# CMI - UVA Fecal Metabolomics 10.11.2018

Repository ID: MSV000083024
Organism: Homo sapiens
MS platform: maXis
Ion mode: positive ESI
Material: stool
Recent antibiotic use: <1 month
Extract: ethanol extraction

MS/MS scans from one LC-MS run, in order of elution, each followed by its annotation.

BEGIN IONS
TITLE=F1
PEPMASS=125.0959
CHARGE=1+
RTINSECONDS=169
83.085 127 C6H11+ (C2H2O lost)
84.960 225
85.026 59
92.061 78
97.065 122 C6H9O+ (C2H4 lost)
102.970 68
107.085 858 C8H11+ (H2O lost)
108.087 68
109.064 178 C7H9O+ (CH4 lost)
125.096 999 C8H13O+ (precursor)
END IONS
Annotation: The ion is C8H13O+.

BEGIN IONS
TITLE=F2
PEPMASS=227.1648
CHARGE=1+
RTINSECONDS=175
93.069 228
109.102 665 C8H13+
123.079 481 C8H11O+
127.113 393
149.133 261 C11H17+ (C2H6O3 lost)
151.111 402 C10H15O+ (C3H8O2 lost)
169.123 226 C10H17O2+ (C3H6O lost)
173.133 186 C13H17+ (3 H2O lost)
191.144 318 C13H19O+ (2 H2O lost)
209.154 999 C13H21O2+ (H2O lost)
END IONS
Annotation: The ion is C13H23O3+.

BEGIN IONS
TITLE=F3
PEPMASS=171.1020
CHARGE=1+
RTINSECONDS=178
83.085 402 C6H11+ (C3H4O3 lost)
93.069 151 C7H9+ (C2H6O3 lost)
95.083 154
97.101 999 C7H13+ (C2H2O3 lost)
109.102 181 C8H13+ (CH2O3 lost)
111.081 275 C7H11O+ (C2H4O2 lost)
125.097 476 C8H13O+ (CH2O2 lost)
135.080 155 C9H11O+ (2 H2O lost)
155.108 372
171.102 177 C9H15O3+ (precursor)
END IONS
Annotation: The ion is C9H15O3+.
